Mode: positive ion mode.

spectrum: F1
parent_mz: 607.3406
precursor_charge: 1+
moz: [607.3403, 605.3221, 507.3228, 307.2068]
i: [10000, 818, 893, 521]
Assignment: C27H48N6NaO8+; most likely C27H48N6O8 as [M+Na]+. No structure assigned. RT 5.5 min.
Ranked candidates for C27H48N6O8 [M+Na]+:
  0.30 dehydroxynocardamine, O=C1CCC(O)=NCCCCCN=C(O)CCC(O)=NCCCCCN(O)C(=O)CCC(O)=NCCCCCN1O
  0.70 something else

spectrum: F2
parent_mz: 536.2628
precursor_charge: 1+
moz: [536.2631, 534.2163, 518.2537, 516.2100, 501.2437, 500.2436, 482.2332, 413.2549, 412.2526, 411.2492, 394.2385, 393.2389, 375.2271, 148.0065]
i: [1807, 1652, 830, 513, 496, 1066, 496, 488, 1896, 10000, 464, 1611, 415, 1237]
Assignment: [M+Na]+ of C26H43NO7S; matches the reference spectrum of CC(CCC(=O)NCCS(=O)(=O)O)C1CCC2C3C(O)CC4CC(=O)CCC4(C)C3CC(O)C12C. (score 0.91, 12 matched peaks). RT 9.2 min.
Peak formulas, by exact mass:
  148.0065 C4H6NO3S+
  411.2492 C24H36NaO4+ (C2H7NO3S lost)
  518.2537 C26H41NNaO6S+ (H2O lost)
  536.2631 C26H43NNaO7S+ precursor

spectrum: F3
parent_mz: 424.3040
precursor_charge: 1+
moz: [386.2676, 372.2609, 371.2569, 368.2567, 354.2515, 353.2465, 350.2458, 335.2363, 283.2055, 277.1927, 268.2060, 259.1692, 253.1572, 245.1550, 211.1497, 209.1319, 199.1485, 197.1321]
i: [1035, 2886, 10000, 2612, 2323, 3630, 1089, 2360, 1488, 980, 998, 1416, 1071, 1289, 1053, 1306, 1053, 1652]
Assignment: C24H42NO5+; most likely C24H38O5 as [M+NH4]+. No structure assigned. Class: Steroids and steroid derivatives. RT 10.1 min.
Peak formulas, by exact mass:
  197.1321 C15H17+
  199.1485 C15H19+
  209.1319 C16H17+
  211.1497 C16H19+
  277.1927 C21H25+ (C3H17NO5 lost)
  335.2363 C24H31O+ (H11NO4 lost)
  353.2465 C24H33O2+ (H9NO3 lost)
  371.2569 C24H35O3+ (2 H2O + NH3 lost)
Ranked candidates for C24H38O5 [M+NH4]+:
  0.19 3-alpha-7-beta-12-keto, CC(CCC(=O)O)C1CCC2C3C(O)CC4CC(O)CCC4(C)C3CC(=O)C12C
  0.08 7-Ketodeoxycholic acid, CC(CCC(=O)O)C1CCC2C3C(=O)CC4CC(O)CCC4(C)C3CC(O)C12C
  0.06 3beta,7alpha,12alpha-Trihydroxychol-5-en-24-oic Acid, CC(CCC(=O)O)C1CCC2C3C(O)C=C4CC(O)CCC4(C)C3CC(O)C12C
  0.04 3-Dehydrocholic acid, CC(CCC(=O)O)C1CCC2C3C(O)CC4CC(=O)CCC4(C)C3CC(O)C12C
  0.63 something else

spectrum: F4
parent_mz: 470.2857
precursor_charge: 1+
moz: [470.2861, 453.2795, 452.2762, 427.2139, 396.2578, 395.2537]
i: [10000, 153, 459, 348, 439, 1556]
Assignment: C26H41NNaO5+; most likely C26H41NO5 as [M+Na]+. No structure assigned. Class: Steroids and steroid derivatives. RT 10.3 min.
Peak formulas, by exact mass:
  395.2537 C24H36NaO3+ (C2H5NO2 lost)
  452.2762 C26H39NNaO4+ (H2O lost)
  470.2861 C26H41NNaO5+ precursor
Ranked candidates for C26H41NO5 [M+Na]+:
  0.13 CC(CCC(=O)NCC(=O)O)C1CCC2C3CCC4CC(=O)CCC4(C)C3CC(O)C12C (in silico)
  0.03 7-oxo-glycolithocholate, CC(CCC(=O)NCC(=O)O)C1CCC2C3C(=O)CC4CC(O)CCC4(C)C3CCC12C
  0.84 something else

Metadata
Sample origin: Streptomyces
Mass spectrometer: Bruker maXis ESI Quadrupole TOF
Study design: Extracts of many Streptomyces strains, mostly insect-associated, were profiled by untargeted LC-MS metabolomics to compare chemical diversity. Each run is a different strain grown on agar, so the design is a strain survey without defined replicate groups.
Material: agar culture extract
Extract: methanol, solid phase extraction
Medium: YPM agar
